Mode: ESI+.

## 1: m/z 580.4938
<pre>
81.0694: 5 "C6H9+"
83.0854: 5 "C6H11+"
90.0545: 100 "C3H8NO2+"
95.0851: 6 "C7H11+"
97.1007: 6 "C7H13+"
107.0854: 3
109.1012: 3
111.1164: 2
121.1008: 6 "C9H13+"
123.1167: 2
135.1165: 7 "C10H15+"
137.1326: 2
149.1316: 5 "C11H17+"
151.1471: 2
163.1484: 3
233.2263: 9 "C17H29+"
251.2368: 7 "C17H31O+"
280.2622: 12 "C18H34NO+"
298.2744: 2
308.2567: 5 "C19H34NO2+"
322.2757: 2
328.0814: 3
340.2839: 43 "C20H38NO3+"
358.2951: 3
580.4991: 35
</pre>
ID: Likely formula C35H65NO5 ([M+H]+, ion C35H66NO5+). (p = 0.98). It comes off at 13.6 min.
Chance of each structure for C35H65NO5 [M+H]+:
COC(=O)CNC(=O)CC(CCCCCCCCCCCC(C)C)OC(=O)CCC=CCCCCCCCC(C)C (0.46)
not listed (0.54)

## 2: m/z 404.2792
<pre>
124.1114: 1 "C8H14N+"
136.1116: 11 "C9H14N+"
154.1222: 3 "C9H16NO+"
176.1427: 1 "C12H18N+"
304.2262: 4 "C19H30NO2+"
344.1503: 1
360.2882: 1 "C23H38NO2+ loss of CO2"
372.1814: 1
386.1605: 1
386.2038: 1
386.2682: 14 "C24H36NO3+ loss of H2O"
404.2779: 100 "C24H38NO4+ precursor"
</pre>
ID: The ion is C24H38NO4+. (p = 0.99). It comes off at 6.7 min.

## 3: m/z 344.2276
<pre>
89.0593: 71 "C4H9O2+"
93.0698: 6 "C7H9+"
116.0700: 7
119.0854: 11 "C9H11+"
130.0499: 7
133.0855: 100 "C6H13O3+"
147.0807: 10 "C10H11O+"
161.0643: 24
162.0758: 25 "C6H12NO4+"
177.1117: 28 "C8H17O4+"
185.0929: 8
186.0115: 8
239.1491: 7
246.1312: 6
262.1078: 8
264.0855: 7
264.1237: 13
266.1010: 7
270.1696: 15
280.1183: 13
281.1005: 6
283.1730: 9
290.1024: 9
298.1238: 8
308.1128: 48
326.1209: 32
326.1558: 11
327.1998: 23 "C14H31O8+ loss of NH3"
</pre>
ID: The ion is C14H34NO8+. (p = 1.00). It comes off at 2.6 min.

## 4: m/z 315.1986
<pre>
81.0694: 3 "C6H9+"
83.0853: 3 "C6H11+"
95.0851: 6 "C7H11+"
97.1008: 5 "C7H13+"
105.0696: 3 "C8H9+"
109.1008: 6 "C8H13+"
119.0157: 5 "C4H7O2S+"
119.0851: 5 "C9H11+"
123.1165: 4 "C9H15+"
131.0158: 5 "C5H7O2S+"
133.1011: 3 "C10H13+"
137.1322: 3 "C10H17+"
143.0158: 8 "C6H7O2S+"
147.1163: 3 "C11H15+"
165.0906: 6 "C10H13O2+"
165.1634: 4 "C12H21+"
179.1063: 3 "C11H15O2+"
189.1635: 13 "C14H21+"
215.1661: 4
216.1699: 3
241.1207: 3
249.1844: 6 "C16H25O2+ loss of CH6OS"
255.1353: 4
269.1125: 3
269.1532: 4
297.1477: 5
297.1847: 3
315.1983: 100 "C17H31O3S+ precursor"
</pre>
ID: Formula only (level 4): ion C17H31O3S+; adduct uncertain. It comes off at 5.2 min.

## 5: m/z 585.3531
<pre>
65.0384: 5 "C5H5+"
133.0643: 4 "C9H9O+"
142.0860: 5 "C7H12NO2+"
150.0908: 7 "C9H12NO+"
150.1267: 2 "C10H16N+"
178.1220: 9 "C11H16NO+"
196.1329: 7 "C11H18NO2+"
250.1795: 5 "C15H24NO2+"
300.2310: 11 "C20H30NO+"
318.2417: 20 "C20H32NO2+"
432.2862: 2
449.3135: 3 "C29H41N2O2+"
450.2982: 15 "C29H40NO3+"
451.3055: 3
467.3244: 13 "C29H43N2O3+"
468.3090: 10 "C29H42NO4+"
469.3075: 2
485.3357: 39 "C29H45N2O4+"
486.3381: 7
509.3333: 7
535.3141: 15 "C32H43N2O5+ loss of CH6O2"
536.3193: 4
553.3251: 22 "C32H45N2O6+ loss of CH4O"
554.3307: 5
566.3554: 3
567.3403: 12 "C33H47N2O6+ loss of H2O"
568.3411: 3
585.3519: 100 "C33H49N2O7+ precursor"
</pre>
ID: Tentative composition C33H49N2O7+. (p = 0.55). It comes off at 6.3 min.

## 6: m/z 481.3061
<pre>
133.1009: 2 "C10H13+"
152.1066: 2 "C9H14NO+"
161.0956: 6 "C11H13O+"
186.1115: 1
285.1953: 2 "C18H25N2O+"
303.2058: 30 "C18H27N2O2+"
304.2093: 2
315.2064: 2 "C19H27N2O2+"
321.2170: 1 "C18H29N2O3+"
463.2952: 8 "C29H39N2O3+ loss of H2O"
464.2989: 2
481.3054: 100 "C29H41N2O4+ precursor"
</pre>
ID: Tentative composition C29H41N2O4+. (p = 0.80). It comes off at 6.1 min.
Chance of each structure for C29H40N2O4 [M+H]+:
CCC1C(C)CC2C1C=CC1C3CC=CC(=O)NCCCC4NC(=O)C(=C4O)C(=O)CCC3CC12 (in silico) (0.13)
not listed (0.87)

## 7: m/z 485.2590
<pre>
59.0490: 36 "C3H7O+"
81.0693: 24 "C6H9+"
83.0486: 100 "C5H7O+"
87.0435: 31 "C4H7O2+"
89.0591: 23 "C4H9O2+"
99.0432: 20 "C5H7O2+"
101.0589: 32 "C5H9O2+"
103.0384: 46 "C4H7O3+"
109.0640: 36 "C7H9O+"
117.0541: 71 "C5H9O3+"
117.0903: 21 "C6H13O2+"
127.0750: 80 "C7H11O2+"
129.0903: 25 "C7H13O2+"
131.0701: 51 "C6H11O3+"
141.0905: 51 "C8H13O2+"
159.1004: 25 "C8H15O3+"
181.1008: 24 "C14H13+"
199.1108: 34 "C14H15O+"
220.9538: 32
223.1118: 21 "C16H15O+"
241.1215: 24 "C16H17O2+"
273.0801: 38 "C8H17O10+"
360.1778: 32
425.1971: 20
439.2088: 27
449.1908: 20
467.1613: 22
467.2107: 36
</pre>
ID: The ion is C21H41O12+. Another ion of the same compound would help confirm this. (p = 0.95). It comes off at 5.5 min.

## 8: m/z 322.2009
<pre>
230.1609: 1
238.1426: 1 "C13H20NO3+ loss of C5H8O"
272.1645: 2 "C17H22NO2+ loss of CH6O2"
290.1411: 1
290.1744: 17 "C17H24NO3+ loss of CH4O"
304.1581: 1
304.1902: 2 "C18H26NO3+ loss of H2O"
322.2012: 100 "C18H28NO4+ precursor"
</pre>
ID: Likely formula C18H27NO4 ([M+H]+, ion C18H28NO4+). (p = 0.89). It comes off at 7.3 min.
Chance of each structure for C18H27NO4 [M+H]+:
CCCC(=C1C(=O)CC(C)(C)C(C(=O)OC)C1=O)N1CCCC1 (0.33)
CCCC(=O)C1=C(N2CCCC2)CC(C)(C)C(C(=O)OC)C1=O (0.08)
not listed (0.59)

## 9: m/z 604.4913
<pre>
193.9019: 1
349.1623: 1
362.2651: 25 "C20H37NNaO3+"
363.2690: 4
447.3090: 1
604.4886: 100 "C35H67NNaO5+ precursor"
</pre>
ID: Likely formula C35H67NO5 ([M+Na]+, ion C35H67NNaO5+). Likely class: Carboxylic acids and derivatives. Another ion of the same compound would help confirm this. (p = 0.92). It comes off at 11.2 min.

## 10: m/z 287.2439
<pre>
128.0813: 100 "C5H10N3O+"
128.1428: 9 "C8H18N+"
160.1690: 30 "C9H22NO+"
196.1689: 19 "C12H22NO+ loss of C2H9N3O"
199.1110: 3
213.0895: 3
213.1265: 3
227.1052: 5
227.1426: 4
228.1950: 14 "C13H26NO2+ loss of CH5N3"
231.1003: 7
238.1906: 14 "C13H24N3O+ loss of CH7NO"
241.1211: 6
241.1573: 4
245.1129: 2
259.1266: 3
269.1140: 4
269.1529: 8
270.2167: 4
287.2424: 44 "C14H31N4O2+ precursor"
</pre>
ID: Likely formula C14H30N4O2 ([M+H]+, ion C14H31N4O2+). (p = 0.92). It comes off at 5.1 min.

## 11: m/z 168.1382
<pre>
83.0853: 1 "C6H11+ loss of C4H7NO"
86.0596: 7 "C4H8NO+ loss of C6H10"
153.0695: 1
168.1377: 100 "C10H18NO+ precursor"
</pre>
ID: The ion is C10H18NO+. (p = 1.00). It comes off at 5.7 min.

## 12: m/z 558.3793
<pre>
62.0414: 5
148.1116: 20 "C10H14N+"
150.1273: 11 "C10H16N+"
166.1217: 1 "C10H16NO+"
276.1956: 1
344.2475: 1
430.2903: 1
540.3694: 2
558.3774: 100 "C33H52NO6+ precursor"
</pre>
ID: Formula only (level 4): ion C33H52NO6+; adduct uncertain. It comes off at 6.4 min.

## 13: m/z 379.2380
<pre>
251.0809: 9 "C15H11N2O2+"
308.1512: 100 "C19H20N2O2+•"
309.1560: 15
321.1590: 15 "C20H21N2O2+ loss of C4H10"
322.1622: 11
361.2271: 2
379.2364: 60 "C24H31N2O2+ precursor"
</pre>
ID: Likely formula C24H30N2O2 ([M+H]+, ion C24H31N2O2+). (p = 1.00). It comes off at 11.2 min.
Chance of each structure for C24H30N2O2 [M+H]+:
1,4-bis(pentylamino)anthracene-9,10-dione, CCCCCNc1ccc(NCCCCC)c2c1C(=O)c1ccccc1C2=O (0.48)
1,4-bis(3-methylbutylamino)anthracene-9,10-dione, CC(C)CCNc1ccc(NCCC(C)C)c2c1C(=O)c1ccccc1C2=O (0.05)
1,4-bis(2-methylbutylamino)anthracene-9,10-dione, CCC(C)CNc1ccc(NCC(C)CC)c2c1C(=O)c1ccccc1C2=O (0.04)
1,5-bis(pentylamino)anthracene-9,10-dione, CCCCCNc1cccc2c1C(=O)c1cccc(NCCCCC)c1C2=O (0.03)
not listed (0.40)

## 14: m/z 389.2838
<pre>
69.0696: 2 "C5H9+"
81.0694: 3 "C6H9+"
83.0849: 4 "C6H11+"
105.0691: 3 "C8H9+"
109.1003: 3 "C8H13+"
123.1163: 5 "C9H15+"
135.1156: 2 "C10H15+"
162.9044: 1
185.0951: 2 "C13H13O+"
211.1465: 2 "C16H19+"
223.1097: 1
223.2094: 1
235.1107: 1 "C17H15O+"
235.1474: 2 "C18H19+"
237.1254: 4
239.1419: 7 "C17H19O+"
247.1457: 2
249.1270: 7 "C18H17O+"
251.1417: 3 "C18H19O+"
263.1424: 9 "C19H19O+"
265.1562: 4
277.1591: 5
305.1880: 3 "C22H25O+ loss of C6H12"
319.2029: 5
371.2715: 3 "C28H35+ loss of H2O"
374.2599: 6 "C27H34O+•"
383.9944: 2
389.2838: 100 "C28H37O+ precursor"
</pre>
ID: Tentative composition C28H37O+. (p = 0.82). It comes off at 11.4 min.

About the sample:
Source given for the study: environmental samples
Mass spectrometer: LTQ Orbitrap Elite
Material: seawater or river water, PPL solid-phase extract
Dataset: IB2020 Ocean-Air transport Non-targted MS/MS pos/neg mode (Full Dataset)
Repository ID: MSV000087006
